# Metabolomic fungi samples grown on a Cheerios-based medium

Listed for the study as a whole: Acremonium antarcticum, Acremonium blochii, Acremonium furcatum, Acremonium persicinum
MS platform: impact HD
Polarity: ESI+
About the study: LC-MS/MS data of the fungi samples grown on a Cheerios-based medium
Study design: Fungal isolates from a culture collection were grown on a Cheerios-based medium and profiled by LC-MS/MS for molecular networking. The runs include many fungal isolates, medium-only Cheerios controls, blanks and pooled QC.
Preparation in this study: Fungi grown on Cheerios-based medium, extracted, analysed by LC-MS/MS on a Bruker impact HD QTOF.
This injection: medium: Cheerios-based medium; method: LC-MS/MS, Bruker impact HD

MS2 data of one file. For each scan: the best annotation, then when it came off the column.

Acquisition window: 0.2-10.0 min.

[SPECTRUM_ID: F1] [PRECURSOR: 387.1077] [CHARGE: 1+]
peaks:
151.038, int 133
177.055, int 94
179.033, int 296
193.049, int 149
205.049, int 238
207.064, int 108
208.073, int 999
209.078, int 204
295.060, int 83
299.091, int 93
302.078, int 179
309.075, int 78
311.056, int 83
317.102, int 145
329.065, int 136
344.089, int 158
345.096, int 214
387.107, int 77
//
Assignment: C20H19O8+; most likely C20H18O8 as [M+H]+. No structure assigned. Confidence 0.92. Observed at 3.34 min.
Assigned peaks: 387.107 precursor | 345.096 C18H17O7+ loss of C2H2O | 329.065 C17H13O7+ loss of C3H6O | 317.102 C17H17O6+ loss of C3H2O2 | 309.075 C18H13O5+ loss of C2H6O3 | 302.078 C16H14O6+• | 299.091 C17H15O5+ loss of C3H4O3 | 295.060 C17H11O5+ loss of C3H8O3 | 208.073 C11H12O4+• | 207.064 C11H11O4+ loss of C9H8O4 | 205.049 C11H9O4+ loss of C9H10O4 | 193.049 C10H9O4+ loss of C10H10O4 | 179.033 C9H7O4+ | 151.038 C8H7O3+
Ranked candidates for C20H18O8 [M+H]+: Penicanesone A, COc1cc2c(c(O)c1O)C1(C)Oc3c(O)c(OC)cc(C=O)c3C1(C)C2=O: 0.09 | COc1c(C)c(-c2cc3c(C=O)c(C)c(O)c(O)c3o2)c(C=O)c(O)c1OC: 0.04 | Nemanolone G, CC(=O)Cc1cc2c(c(O)c1O)OC1(C)Cc3ccc(O)c(O)c(=O)c3C2O1: 0.04 | something else: 0.83

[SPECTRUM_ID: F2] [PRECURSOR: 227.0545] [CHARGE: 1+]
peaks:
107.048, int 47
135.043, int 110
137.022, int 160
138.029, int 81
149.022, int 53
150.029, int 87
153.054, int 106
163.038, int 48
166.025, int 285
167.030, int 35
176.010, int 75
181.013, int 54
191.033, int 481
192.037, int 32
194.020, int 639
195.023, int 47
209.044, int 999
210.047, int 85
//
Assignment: C10H11O6+; most likely C10H10O6 as [M+H]+. No structure assigned. Confidence 0.99. Observed at 2.19 min.
Assigned peaks: 209.044 C10H9O5+ loss of H2O | 194.020 C9H6O5+• | 191.033 C10H7O4+ loss of 2 H2O | 181.013 C8H5O5+ loss of C2H6O | 166.025 C8H6O4+• | 163.038 C9H7O3+ loss of CH2O2 + H2O | 153.054 C8H9O3+ loss of C2H2O3 | 149.022 C8H5O3+ loss of C2H6O3 | 137.022 C7H5O3+ loss of C3H6O3 | 135.043 C8H7O2+ loss of C2H4O4 | 107.048 C7H7O+ loss of C3H4O5

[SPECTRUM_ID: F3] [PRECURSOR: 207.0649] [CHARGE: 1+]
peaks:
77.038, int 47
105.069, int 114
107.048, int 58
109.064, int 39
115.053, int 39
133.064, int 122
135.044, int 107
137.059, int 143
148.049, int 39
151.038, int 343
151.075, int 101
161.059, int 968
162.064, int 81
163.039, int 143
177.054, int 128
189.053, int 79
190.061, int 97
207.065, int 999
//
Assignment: Ion formula C11H11O4+; adduct and structure open. Confidence 1.00. Observed at 2.71 min.
Assigned peaks: 207.065 precursor | 189.053 C11H9O3+ loss of H2O | 177.054 C10H9O3+ loss of CH2O | 163.039 C9H7O3+ loss of C2H4O | 161.059 C10H9O2+ loss of CH2O2 | 151.075 C9H11O2+ loss of C2O2 | 151.038 C8H7O3+ loss of C3H4O | 135.044 C8H7O2+ loss of C3H4O2 | 133.064 C9H9O+ loss of C2H2O3 | 115.053 C9H7+ loss of C2H4O4 | 107.048 C7H7O+ loss of C4H4O3 | 105.069 C8H9+ loss of C3H2O4 | 77.038 C6H5+ loss of C5H6O4

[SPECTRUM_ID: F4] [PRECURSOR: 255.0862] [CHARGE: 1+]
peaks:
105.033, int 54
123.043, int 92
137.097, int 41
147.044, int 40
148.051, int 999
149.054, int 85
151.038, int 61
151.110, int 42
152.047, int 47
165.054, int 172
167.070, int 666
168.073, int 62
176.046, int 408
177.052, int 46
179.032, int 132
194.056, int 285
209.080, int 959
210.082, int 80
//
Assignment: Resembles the [M+H]+ spectrum of 2-(2-acetyl-3-hydroxy-5-methoxyphenyl)acetic acid (COc1cc(O)c(C(C)=O)c(CC(=O)O)c1, m/z 225.0757); the precursor differs by +CH2O. Formula C12H14O6, [M+H]+. The link is tentative. Observed at 2.90 min.
Assigned peaks: 194.056 C10H10O4+• | 167.070 C9H11O3+ loss of C3H4O3 | 165.054 C9H9O3+ loss of C3H6O3 | 151.038 C8H7O3+ loss of C4H8O3 | 148.051 C9H8O2+• | 147.044 C9H7O2+ loss of C3H8O4

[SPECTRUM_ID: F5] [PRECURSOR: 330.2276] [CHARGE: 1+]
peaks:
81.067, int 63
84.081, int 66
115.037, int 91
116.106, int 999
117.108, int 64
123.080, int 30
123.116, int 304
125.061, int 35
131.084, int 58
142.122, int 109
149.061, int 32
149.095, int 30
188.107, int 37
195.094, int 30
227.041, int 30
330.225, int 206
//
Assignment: C17H32NO5+; most likely C17H31NO5 as [M+H]+. No structure assigned. Class: Fatty Acyls. Confidence 0.93. Observed at 2.62 min.
Assigned peaks: 330.225 precursor | 142.122 C8H16NO+ loss of C9H16O4 | 131.084 C10H11+ loss of C7H21NO5 | 123.116 C9H15+ | 116.106 C6H14NO+ | 84.081 C5H10N+
Ranked candidates for C17H31NO5 [M+H]+: COCCN1C(C)(C)CC(OC(=O)CCCC(=O)O)CC1(C)C (in silico): 0.09 | COCCN1C(C)(C)CC(OC(=O)CCC(=O)OC)CC1(C)C (in silico): 0.06 | something else: 0.85

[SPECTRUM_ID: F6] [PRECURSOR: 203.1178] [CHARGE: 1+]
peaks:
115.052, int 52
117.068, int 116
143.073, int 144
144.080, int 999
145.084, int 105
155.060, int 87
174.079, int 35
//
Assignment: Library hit: N-Acetyltryptamine; C12H14N2O; [M+H]+; CC(=O)NCCc1c[nH]c2ccccc12. Observed at 3.12 min.
Assigned peaks: 155.060 C10H7N2+ loss of C2H8O | 144.080 C10H10N+ (piece *CCc1c[nH]c2ccccc12) | 143.073 C10H9N+•

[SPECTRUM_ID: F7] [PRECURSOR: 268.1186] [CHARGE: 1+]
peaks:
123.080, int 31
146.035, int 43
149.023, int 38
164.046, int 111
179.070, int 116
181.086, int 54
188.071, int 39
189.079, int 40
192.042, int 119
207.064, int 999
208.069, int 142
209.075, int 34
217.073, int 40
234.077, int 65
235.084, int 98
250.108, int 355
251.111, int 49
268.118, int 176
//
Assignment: Ion formula C13H18NO5+; adduct and structure open. Confidence 0.95. Observed at 2.77 min.
Assigned peaks: 268.118 precursor | 250.108 C13H16NO4+ loss of H2O | 207.064 C11H11O4+ loss of C2H7NO | 179.070 C10H11O3+ loss of C3H7NO2 | 164.046 C9H8O3+•

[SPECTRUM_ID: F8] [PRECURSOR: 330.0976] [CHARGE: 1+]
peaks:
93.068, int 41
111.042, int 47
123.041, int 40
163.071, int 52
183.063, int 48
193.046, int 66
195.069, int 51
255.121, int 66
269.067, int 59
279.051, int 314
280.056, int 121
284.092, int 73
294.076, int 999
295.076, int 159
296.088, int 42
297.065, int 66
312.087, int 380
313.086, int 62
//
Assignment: Ion formula C17H16NO6+; adduct and structure open. Confidence 0.96. Observed at 3.16 min.
Assigned peaks: 312.087 C17H14NO5+ loss of H2O | 294.076 C17H12NO4+ loss of 2 H2O | 279.051 C16H9NO4+•

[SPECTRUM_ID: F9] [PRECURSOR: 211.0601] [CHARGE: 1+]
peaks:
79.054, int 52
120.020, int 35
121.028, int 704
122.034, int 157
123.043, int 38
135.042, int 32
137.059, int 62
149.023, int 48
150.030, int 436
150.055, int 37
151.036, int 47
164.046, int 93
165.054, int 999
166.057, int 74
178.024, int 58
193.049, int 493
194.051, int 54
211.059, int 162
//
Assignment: C10H11O5+; most likely C10H10O5 as [M+H]+. No structure assigned. Confidence 0.98. Observed at 2.50 min.
Assigned peaks: 211.059 precursor | 193.049 C10H9O4+ loss of H2O | 165.054 C9H9O3+ loss of CH2O2 | 150.030 C8H6O3+• | 149.023 C8H5O3+ loss of C2H6O2 | 121.028 C7H5O2+ loss of C3H6O3 | 79.054 C6H7+ loss of C4H4O5

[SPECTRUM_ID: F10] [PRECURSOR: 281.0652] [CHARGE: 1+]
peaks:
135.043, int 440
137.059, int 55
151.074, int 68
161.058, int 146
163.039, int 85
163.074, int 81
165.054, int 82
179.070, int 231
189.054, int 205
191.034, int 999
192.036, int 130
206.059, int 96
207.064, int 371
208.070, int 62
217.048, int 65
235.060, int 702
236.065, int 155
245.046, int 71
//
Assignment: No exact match. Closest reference: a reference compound, COc1cc(OC)c2c(=O)oc(CC(O)C(=O)O)cc2c1 ([M+H]+ 295.0812), shifted by -14.0157 (-CH2). Formula C13H12O7, [M+H]+. Suggests one CH2 fewer (demethylated form or lower homolog). Treat the relationship as a lead only. Observed at 3.31 min.
Assigned peaks: 235.060 C12H11O5+ loss of CH2O2 | 217.048 C12H9O4+ loss of CH2O2 + H2O | 207.064 C11H11O4+ loss of C2H2O3 | 191.034 C10H7O4+ loss of C3H6O3 | 189.054 C11H9O3+ loss of C2H4O4 | 179.070 C10H11O3+ loss of C3H2O4 | 165.054 C9H9O3+ loss of C4H4O4 | 163.039 C9H7O3+ loss of C4H6O4 | 151.074 C9H11O2+ loss of C4H2O5 | 135.043 C8H7O2+ loss of C5H6O5

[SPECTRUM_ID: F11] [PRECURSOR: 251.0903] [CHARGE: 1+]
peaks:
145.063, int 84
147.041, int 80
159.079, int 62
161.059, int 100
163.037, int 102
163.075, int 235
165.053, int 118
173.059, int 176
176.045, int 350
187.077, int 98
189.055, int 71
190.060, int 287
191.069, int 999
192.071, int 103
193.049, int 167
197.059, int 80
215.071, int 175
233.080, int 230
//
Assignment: C13H15O5+; most likely C13H14O5 as [M+H]+. No structure assigned. Confidence 0.95. Observed at 2.75 min.
Assigned peaks: 233.080 C13H13O4+ loss of H2O | 197.059 C13H9O2+ loss of 3 H2O | 193.049 C10H9O4+ loss of C3H6O | 191.069 C11H11O3+ loss of C2H4O2 | 173.059 C11H9O2+ loss of C2H6O3 | 165.053 C9H9O3+ loss of C4H6O2 | 163.075 C10H11O2+ loss of C3H4O3 | 161.059 C10H9O2+ loss of C3H6O3 | 159.079 C11H11O+ loss of C2H4O4
Ranked candidates for C13H14O5 [M+H]+: CC(=O)CC1(O)CC(=O)c2c(O)cc(O)cc2C1: 0.12 | CC(=O)C1c2cc(O)cc(O)c2C(=O)CC1(C)O: 0.06 | 6,7-dimethoxy-3-(2-oxopropyl)-3H-2-benzofuran-1-one, COc1ccc2c(c1OC)C(=O)OC2CC(C)=O: 0.04 | something else: 0.78

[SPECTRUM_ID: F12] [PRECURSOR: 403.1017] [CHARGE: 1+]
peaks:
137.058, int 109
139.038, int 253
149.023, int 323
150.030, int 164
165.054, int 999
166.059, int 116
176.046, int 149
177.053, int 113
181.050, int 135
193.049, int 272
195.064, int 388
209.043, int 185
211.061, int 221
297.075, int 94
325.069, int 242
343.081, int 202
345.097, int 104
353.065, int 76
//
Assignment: C20H19O9+; most likely C20H18O9 as [M+H]+. No structure assigned. Confidence 0.93. Observed at 3.28 min.
Assigned peaks: 353.065 C19H13O7+ loss of CH6O2 | 345.097 C18H17O7+ loss of C2H2O2 | 343.081 C18H15O7+ loss of C2H4O2 | 325.069 C18H13O6+ loss of C2H6O3 | 297.075 C17H13O5+ loss of C3H6O4 | 209.043 C10H9O5+ loss of C10H10O4 | 195.064 C10H11O4+ | 193.049 C10H9O4+ | 177.053 C10H9O3+ | 176.046 C10H8O3+• | 165.054 C9H9O3+ | 150.030 C8H6O3+• | 149.023 C8H5O3+ | 139.038 C7H7O3+

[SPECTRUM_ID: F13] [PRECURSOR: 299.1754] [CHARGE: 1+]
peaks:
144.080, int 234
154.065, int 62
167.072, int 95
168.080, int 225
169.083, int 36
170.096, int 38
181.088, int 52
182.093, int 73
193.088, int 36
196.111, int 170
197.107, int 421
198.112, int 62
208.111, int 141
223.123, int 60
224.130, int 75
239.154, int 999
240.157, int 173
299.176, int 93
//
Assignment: C18H22N2O2, [M+H]+: Roquefortine A or an isomer (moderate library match). CC1CN(C)C2Cc3c[nH]c4cccc(c34)C2C1OC(C)=O. Observed at 2.87 min.
Assigned peaks: 299.176 precursor | 239.154 C16H19N2+ loss of C2H4O2 | 223.123 C15H15N2+ loss of C3H8O2 | 208.111 C15H14N+ loss of C3H9NO2 | 197.107 C13H13N2+ loss of C5H10O2 | 196.111 C14H14N+ loss of C4H9NO2 | 170.096 C12H12N+ loss of C6H11NO2 | 168.080 C12H10N+ loss of C6H13NO2 | 154.065 C11H8N+ loss of C7H15NO2 | 144.080 C10H10N+ loss of C8H13NO2

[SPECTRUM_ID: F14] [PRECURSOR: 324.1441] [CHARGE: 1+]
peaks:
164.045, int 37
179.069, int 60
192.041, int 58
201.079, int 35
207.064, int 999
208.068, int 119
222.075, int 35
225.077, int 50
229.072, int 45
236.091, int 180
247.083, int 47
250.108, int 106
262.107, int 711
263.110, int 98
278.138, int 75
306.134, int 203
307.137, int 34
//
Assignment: C16H22NO6+; most likely C16H21NO6 as [M+H]+. No structure assigned. Confidence 0.73. Observed at 3.18 min.
Assigned peaks: 306.134 C16H20NO5+ loss of H2O | 278.138 C15H20NO4+ loss of CH2O2 | 262.107 C14H16NO4+ loss of C2H6O2 | 250.108 C13H16NO4+ loss of C3H6O2 | 236.091 C12H14NO4+ loss of C4H8O2 | 207.064 C11H11O4+ loss of C5H11NO2 | 179.069 C10H11O3+ loss of C6H11NO3

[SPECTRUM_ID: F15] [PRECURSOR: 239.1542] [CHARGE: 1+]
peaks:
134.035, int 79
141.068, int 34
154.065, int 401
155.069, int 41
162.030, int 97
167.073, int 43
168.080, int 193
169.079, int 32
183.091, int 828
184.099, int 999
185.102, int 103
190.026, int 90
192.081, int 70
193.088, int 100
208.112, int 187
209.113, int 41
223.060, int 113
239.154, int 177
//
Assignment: Ion formula C16H19N2+; adduct and structure open. Confidence 1.00. Observed at 2.81 min.
Assigned peaks: 239.154 precursor | 208.112 C15H14N+ loss of CH5N | 193.088 C14H11N+• | 184.099 C12H12N2+• | 183.091 C12H11N2+ loss of C4H8 | 168.080 C12H10N+ loss of C4H9N | 154.065 C11H8N+ loss of C5H11N

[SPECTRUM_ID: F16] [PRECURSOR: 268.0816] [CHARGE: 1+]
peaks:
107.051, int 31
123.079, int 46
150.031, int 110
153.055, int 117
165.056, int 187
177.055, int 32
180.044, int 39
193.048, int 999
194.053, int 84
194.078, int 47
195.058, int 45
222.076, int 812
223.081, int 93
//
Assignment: Ion formula C12H14NO6+; adduct and structure open. Confidence 0.95. Observed at 2.37 min.
Assigned peaks: 222.076 C11H12NO4+ loss of CH2O2 | 193.048 C10H9O4+ loss of C2H5NO2 | 153.055 C8H9O3+ loss of C4H5NO3 | 150.031 C8H6O3+•

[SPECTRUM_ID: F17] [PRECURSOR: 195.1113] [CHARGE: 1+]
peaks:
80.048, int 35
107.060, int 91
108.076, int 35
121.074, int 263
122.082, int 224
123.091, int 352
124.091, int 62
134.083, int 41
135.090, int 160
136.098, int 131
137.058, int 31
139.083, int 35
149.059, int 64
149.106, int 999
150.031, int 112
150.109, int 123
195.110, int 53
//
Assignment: C10H15N2O2+; most likely C10H14N2O2 as [M+H]+. No structure assigned. Class: Diazines. Confidence 0.94. Observed at 2.59 min.
Assigned peaks: 195.110 precursor | 149.106 C9H13N2+ loss of CH2O2 | 149.059 C9H9O2+ loss of CH6N2 | 136.098 C8H12N2+• | 135.090 C8H11N2+ loss of C2H4O2 | 123.091 C7H11N2+ loss of C3H4O2 | 122.082 C7H10N2+• | 107.060 C6H7N2+ loss of C4H8O2
Ranked candidates for C10H14N2O2 [M+H]+: 4-(5,6-dimethylpyrazin-2-yl)butanoic acid, Cc1ncc(CCCC(=O)O)nc1C: 0.10 | Cc1cnc(C)c(CCCC(=O)O)n1 (in silico): 0.07 | Cc1cnc(CCCC(=O)O)c(C)n1 (in silico): 0.04 | something else: 0.79

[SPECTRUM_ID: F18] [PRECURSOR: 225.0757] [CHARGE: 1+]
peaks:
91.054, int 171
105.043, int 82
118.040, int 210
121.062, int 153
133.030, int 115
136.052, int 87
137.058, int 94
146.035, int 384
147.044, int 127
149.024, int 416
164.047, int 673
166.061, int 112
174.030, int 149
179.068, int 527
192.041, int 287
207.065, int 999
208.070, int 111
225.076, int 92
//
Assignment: Ion formula C11H13O5+; adduct and structure open. Confidence 1.00. Observed at 2.34 min.
Assigned peaks: 225.076 precursor | 207.065 C11H11O4+ loss of H2O | 192.041 C10H8O4+• | 174.030 C10H6O3+• | 166.061 C9H10O3+• | 164.047 C9H8O3+• | 147.044 C9H7O2+ loss of C2H6O3 | 146.035 C9H6O2+• | 118.040 C8H6O+• | 91.054 C7H7+ loss of C4H6O5

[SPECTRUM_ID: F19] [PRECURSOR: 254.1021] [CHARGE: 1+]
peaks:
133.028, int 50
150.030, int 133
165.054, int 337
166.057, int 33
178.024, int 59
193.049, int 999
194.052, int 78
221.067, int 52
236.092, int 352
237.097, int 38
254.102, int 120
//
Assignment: Ion formula C12H16NO5+; adduct and structure open. Confidence 0.94. Observed at 2.30 min.
Assigned peaks: 254.102 precursor | 193.049 C10H9O4+ loss of C2H7NO | 165.054 C9H9O3+ loss of C3H7NO2 | 150.030 C8H6O3+• | 133.028 C8H5O2+ loss of C4H11NO3
